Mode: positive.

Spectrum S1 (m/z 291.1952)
strong (>30%): 179.0725 161.0606 [C10H9O2+ from *C(=O)C=Cc1ccc(OC)cc1]
medium (5-30%): 291.1989 [C18H27O3+ (precursor)] 133.0656 [C9H9O+ from *C=Cc1ccc(OC)cc1]
Result: Octinoxate, CCCCC(CC)COC(=O)C=Cc1ccc(OC)cc1; C18H26O3, [M+H]+. No standard was run. Likely class: Cinnamic acids and derivatives. tR 2.2 min.
Possible structures for C18H26O3 [M+H]+ (probability): Octinoxate, CCCCC(CC)COC(=O)C=Cc1ccc(OC)cc1 (99%); other (1%)

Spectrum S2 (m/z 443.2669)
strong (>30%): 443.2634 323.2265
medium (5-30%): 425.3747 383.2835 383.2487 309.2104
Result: No annotation. tR 3.1 min.

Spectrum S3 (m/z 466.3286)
strong (>30%): 466.3293 [C23H49NO6P+ (precursor)] 448.3197 [C23H47NO5P+ loss of H2O] 312.3268 [C20H42NO+] 294.3161 [C20H40N+]
medium (5-30%): 392.2932 [C20H43NO4P+ loss of C3H6O2]
weak (<5%): 423.2856 [C21H44O6P+ loss of C2H5N] 155.0099 [C3H8O5P+]
Result: Ion formula C23H49NO6P+; adduct and structure open. Likely class: Glycerophospholipids. tR 2.8 min.

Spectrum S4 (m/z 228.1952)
strong (>30%): 228.1960 [C13H26NO2+ (precursor)] 175.1486 [C13H19+ loss of 2 H2O + NH3]
medium (5-30%): 211.1682 [C13H23O2+ loss of NH3] 193.1599 [C13H21O+ loss of H2O + NH3] 149.0588 133.1008 [C10H13+ loss of C3H13NO2] 123.1206 119.0853 [C9H11+] 109.1014 [C8H13+] 95.0873 81.0712 67.0566 55.0578
weak (<5%): 151.1467 147.1190 111.0821 97.1030 83.0897
Result: Ion formula C13H26NO2+; adduct and structure open. Likely class: Fatty Acyls. tR 3.3 min.

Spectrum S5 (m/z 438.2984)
strong (>30%): 438.2993 [C21H45NO6P+ (precursor)] 266.2854 [C18H36N+]
medium (5-30%): 420.2886 [C21H43NO5P+ loss of H2O] 284.2963 [C18H38NO+]
weak (<5%): 395.2584 364.2618 [C18H39NO4P+ loss of C3H6O2] 155.0110 [C3H8O5P+]
Result: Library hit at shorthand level: LPE O-16:1 | C21H44NO6P | [M+H]+. Class: ether lysophosphatidylethanolamine. tR 1.9 min.

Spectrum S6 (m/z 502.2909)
strong (>30%): 502.2932 [C23H46NNaO7P+ (precursor)] 459.2498 [C21H41NaO7P+ loss of C2H5N]
medium (5-30%): 441.2397 [C21H39NaO6P+ loss of C2H7NO] 339.2923 [C21H39O3+]
weak (<5%): 443.2567
Result: C23H46NO7P, seen as [M+Na]+: LPE 18:1. tR 1.8 min.

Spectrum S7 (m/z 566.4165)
strong (>30%): 566.4192 [C29H61NO7P+ (precursor)]
medium (5-30%): 548.4095 [C29H59NO6P+ loss of H2O] 369.3535 [C27H45+] 184.0731 [C5H15NO4P+]
weak (<5%): 548.3861 394.4028 [C26H52NO+] 383.3567 104.1068 [C5H14NO+]
Result: Level 3: LPC 21:0 | C29H60NO7P | [M+H]+. The spectrum gives chain length, not branching or attachment site. tR 3.9 min.

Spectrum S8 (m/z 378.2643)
strong (>30%): 378.2646 [C22H36NO4+ (precursor)] 100.1128 [C6H14N+]
medium (5-30%): 279.0968 256.9668 83.0879
weak (<5%): 279.1747 [C20H23O+ loss of C2H13NO3] 259.1623 257.9625 256.9575
Result: C22H36NO4+; most likely C22H35NO4 as [M+H]+. No structure assigned. Likely class: Benzene and substituted derivatives. tR 1.1 min.

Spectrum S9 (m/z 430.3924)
strong (>30%): 430.3885 [C25H52NO4+ (precursor)]
medium (5-30%): 297.2792 [C19H37O2+] 174.1490 [C9H20NO2+]
weak (<5%): 413.3661 [C25H49O4+ loss of NH3] 412.3743 395.3560 395.3429 356.3044 225.2181 171.1015 [C9H15O3+] 156.1371 125.0954 [C8H13O+] 116.1076 [C6H14NO+] 114.0926 [C6H12NO+] 98.0974 [C6H12N+] 88.1119 [C5H14N+]
Result: C25H52NO4+; most likely C25H51NO4 as [M+H]+. No structure assigned. Likely class: Fatty Acyls. tR 4.1 min.
Possible structures for C25H51NO4 [M+H]+ (probability): CCCCCCCCCCCCCCCC(=O)OC(C)CN(CC(C)O)CC(C)O (in silico) (17%); other (83%)

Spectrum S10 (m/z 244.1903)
strong (>30%): 244.1917 [C13H26NO3+ (precursor)] 227.1646 [C13H23O3+ loss of NH3] 181.1582 [C12H21O+ loss of CH5NO2] 163.1481 [C12H19+ loss of CH7NO3]
medium (5-30%): 226.1786 208.1730 198.1827 143.0566 121.1022 [C9H13+] 107.0878 97.1013 [C7H13+] 95.0892 83.0855 [C6H11+] 82.9990 81.0706 [C6H9+] 69.0720 57.0742 55.0566
Result: Ion formula C13H26NO3+; adduct and structure open. tR 3.3 min.

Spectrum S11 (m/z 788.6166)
strong (>30%): 788.6124 [C44H87NO8P+ (precursor)]
medium (5-30%): 603.5323 [C39H71O4+] 398.2961 184.0742 [C5H15NO4P+]
weak (<5%): 771.5660 770.5720 626.5660 [C38H77NO3P+] 397.3138 397.2904 [C30H37+] 352.2923 285.1664
Result: [M+H]+ of PC 36:1, C44H86NO8P (rule-based lipid annotation). Sum composition; the individual chains are not resolved. tR 3.7 min.

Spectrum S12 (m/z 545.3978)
strong (>30%): 527.3881 [C29H55N2O4S+ loss of H2O] 415.3349
medium (5-30%): 545.3979 [C29H57N2O5S+ (precursor)] 338.3061 [C21H40NO2+] 149.0730
Result: C29H57N2O5S+; most likely C29H56N2O5S as [M+H]+. No structure assigned. Likely class: Fatty Acyls. tR 4.0 min.
Possible structures for C29H56N2O5S [M+H]+ (probability): CCCCCCCCCCCCCCCCCC(=O)SCCNC(=O)CCNC(=O)C(O)C(C)(C)CO (in silico) (17%); other (83%)

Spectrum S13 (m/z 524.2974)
strong (>30%): 524.2979 [C24H47NO9P+ (precursor)] 339.2900 [C21H39O3+]
medium (5-30%): 506.2914 [C24H45NO8P+ loss of H2O] 481.2325 419.2567 [C21H40O6P+] 352.2849 [C21H38NO3+] 265.2519 [C18H33O+] 155.0088
Result: Level 3: C24H46NO9P | [M+H]+ | LPS 18:1 or isomer. The chain is known only by its carbons and double bonds. tR 1.3 min.

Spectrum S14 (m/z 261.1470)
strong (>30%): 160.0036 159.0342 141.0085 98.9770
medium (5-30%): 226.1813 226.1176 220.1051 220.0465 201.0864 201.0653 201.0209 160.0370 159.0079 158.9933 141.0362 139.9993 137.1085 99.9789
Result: No confident match or formula. tR 3.1 min.

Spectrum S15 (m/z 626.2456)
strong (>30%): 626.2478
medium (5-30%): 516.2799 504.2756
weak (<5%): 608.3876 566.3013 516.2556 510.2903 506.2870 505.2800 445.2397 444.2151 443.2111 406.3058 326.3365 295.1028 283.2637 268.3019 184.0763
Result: No annotation. tR 2.8 min.

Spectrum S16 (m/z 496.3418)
strong (>30%): 496.3391 [C24H51NO7P+ (precursor)] 184.0736 [C5H15NO4P+]
medium (5-30%): 478.3298 [C24H49NO6P+ loss of H2O] 104.1080 [C5H14NO+]
weak (<5%): 494.7606 313.2730 [C19H37O3+] 125.0003 [C2H6O4P+] 86.0976 [C5H12N+]
Result: [M+H]+ of LPC 16:0, C24H50NO7P (rule-based lipid annotation). Branching and the place of the chain on the backbone are not determined. tR 1.6 min.

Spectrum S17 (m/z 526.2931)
strong (>30%): 526.2946 [C27H45NO7P+ (precursor)] 385.2753 [C25H37O3+]
medium (5-30%): 508.2829 [C27H43NO6P+ loss of H2O]
Result: [M+H]+ of LPE 22:6, C27H44NO7P (rule-based lipid annotation). tR 1.2 min.

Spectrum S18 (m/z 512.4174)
strong (>30%): 512.4143 [C26H58NO8+ (precursor)] 327.2023 [C14H31O8+]
medium (5-30%): 495.3925 [C26H55O8+ loss of NH3] 133.0860 [C6H13O3+]
weak (<5%): 451.2535 221.1404 [C10H21O5+] 177.1115 [C8H17O4+] 89.0616
Result: C26H58NO8+; most likely C26H54O8 as [M+NH4]+. No structure assigned. Likely class: Organooxygen compounds. tR 2.8 min.
Possible structures for C26H54O8 [M+NH4]+ (probability): Dodecylheptaglycol, CCCCCCCCCCCCOCCOCCOCCOCCOCCOCCOCCO (14%); CCCCCCCCCCC(C)OCCOCCOCCOCCOCCOCCOCCO (in silico) (7%); CCCCCCCC(CCCC)OCCOCCOCCOCCOCCOCCOCCO (6%); other (73%)

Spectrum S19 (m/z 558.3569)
strong (>30%): 558.3555 [C29H53NO7P+ (precursor)]
medium (5-30%): 540.3476 [C29H51NO6P+ loss of H2O] 417.3345 [C27H45O3+]
weak (<5%): 540.3915 523.3438 515.3267 513.3550 475.0373 475.0133 470.2122 462.9684 444.9955 386.3414 [C26H44NO+] 373.2361 [C16H38O7P+] 372.2219
Result: Lipid: LPE 24:4 (C29H52NO7P, [M+H]+). The chain is known only by its carbons and double bonds. tR 2.6 min.

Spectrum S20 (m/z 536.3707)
strong (>30%): 536.3710 [C27H55NO7P+ (precursor)] 395.3534 [C25H47O3+]
medium (5-30%): 518.3612 [C27H53NO6P+ loss of H2O]
weak (<5%): 475.3239 364.3598 [C24H46NO+] 321.3092 281.0528
Result: Fragments are those of a lysophosphatidylethanolamine. Mass fits LPE 22:1, C27H54NO7P, as [M+H]+. tR 3.5 min.

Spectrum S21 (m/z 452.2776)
strong (>30%): 452.2787 [C21H43NO7P+ (precursor)] 311.2592 [C19H35O3+]
medium (5-30%): 434.2686 [C21H41NO6P+ loss of H2O]
weak (<5%): 391.2206 280.2602
Result: Level 3: LPE 16:1 | C21H42NO7P | [M+H]+. Double-bond position and branching are not determined. tR 1.2 min.

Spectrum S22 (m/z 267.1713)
strong (>30%): 267.1715 [C12H28O4P+ (precursor)] 211.1083 [C8H20O4P+ from *OP(=O)(OCCCC)OCCCC] 98.9846 [H4O4P+]
medium (5-30%): 225.0942 155.0457 80.9763
weak (<5%): 249.1931
Result: Tributyl phosphate, CCCCOP(=O)(OCCCC)OCCCC; C12H27O4P, [M+H]+. No standard was run. tR 1.1 min.
Possible structures for C12H27O4P [M+H]+ (probability): Tributyl phosphate, CCCCOP(=O)(OCCCC)OCCCC (92%); other (8%)

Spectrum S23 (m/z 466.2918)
strong (>30%): 466.2960 [C22H45NO7P+ (precursor)] 325.2757 [C20H37O3+]
medium (5-30%): 448.2906
weak (<5%): 405.2426 [C20H38O6P+ loss of C2H7NO] 294.2772
Result: Fragments are those of a lysophosphatidylethanolamine. Mass fits LPE 17:1, C22H44NO7P, as [M+H]+. Double-bond position and branching are not determined. tR 1.5 min.

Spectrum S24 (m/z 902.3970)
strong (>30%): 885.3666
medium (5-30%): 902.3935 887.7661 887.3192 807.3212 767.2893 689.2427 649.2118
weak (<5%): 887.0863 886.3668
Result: Unassigned. tR 4.1 min.

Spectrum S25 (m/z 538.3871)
strong (>30%): 538.3864 [C27H57NO7P+ (precursor)]
medium (5-30%): 520.3799 [C27H55NO6P+ loss of H2O] 341.3061 [C21H41O3+] 184.0734 [C5H15NO4P+]
weak (<5%): 520.3291 429.3343 359.3364 359.3177 [C21H43O4+] 359.3089 355.3067 283.2657 267.2748 125.0037 104.1066 [C5H14NO+]
Result: LPC 19:0, C27H56NO7P, [M+H]+; lysophosphatidylcholine by its class-specific fragments. Branching and the place of the chain on the backbone are not determined. tR 2.7 min.

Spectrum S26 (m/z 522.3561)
strong (>30%): 522.3562 [C26H53NO7P+ (precursor)] 184.0736 [C5H15NO4P+]
medium (5-30%): 504.3466 [C26H51NO6P+ loss of H2O] 104.1080 [C5H14NO+]
weak (<5%): 520.6941 339.2897 [C21H39O3+] 125.0002 [C2H6O4P+] 86.0978
Result: [M+H]+ of LPC 18:1, C26H52NO7P (rule-based lipid annotation). The chain is known only by its carbons and double bonds. tR 1.7 min.

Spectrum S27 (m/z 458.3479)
strong (>30%): 458.3497 [C25H48NO6+ (precursor)] 441.3212 [C25H45O6+ loss of NH3] 315.1811 [C16H27O6+]
medium (5-30%): 291.2313 247.2050 [C17H27O+] 165.0914 [C10H13O2+] 133.0868 121.0654 [C8H9O+]
weak (<5%): 209.1178 [C12H17O3+]
Result: C25H48NO6+; most likely C25H44O6 as [M+NH4]+. No structure assigned. Likely class: Benzene and substituted derivatives. tR 1.5 min.
Possible structures for C25H44O6 [M+NH4]+ (probability): CCCCCCC(C)(C)c1ccc(OCCOCCOCCOCCOCCO)cc1 (50%); CCCCCCCCCc1ccc(OCCOCCOCCOCCOCCO)cc1 (6%); CCC(C)CCC(CC)c1ccc(OCCOCCOCCOCCOCCO)cc1 (4%); CCCCCC(C)(CC)c1ccc(OCCOCCOCCOCCOCCO)cc1 (4%); other (36%)

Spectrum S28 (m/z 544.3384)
strong (>30%): 544.3376 [C26H52NNaO7P+ (precursor)] 485.2638 [C23H43NaO7P+ loss of C3H9N]
medium (5-30%): 339.2901 [C21H39O3+] 146.9818 [C2H5NaO4P+]
Result: C26H52NNaO7P+; most likely C26H52NO7P as [M+Na]+. No structure assigned. Likely class: Glycerophospholipids. tR 1.6 min.

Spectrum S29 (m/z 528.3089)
strong (>30%): 528.3095 [C27H47NO7P+ (precursor)]
medium (5-30%): 510.3010 [C27H45NO6P+ loss of H2O] 387.2911 [C25H39O3+]
weak (<5%): 356.3000 313.2500
Result: LPE 22:5, C27H46NO7P, [M+H]+; lysophosphatidylethanolamine by its class-specific fragments. tR 1.5 min.

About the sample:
Organism: Mus musculus
Enos background: +/+
Health: control
Material: sciatic nerve
Genotype: db/m
Dataset: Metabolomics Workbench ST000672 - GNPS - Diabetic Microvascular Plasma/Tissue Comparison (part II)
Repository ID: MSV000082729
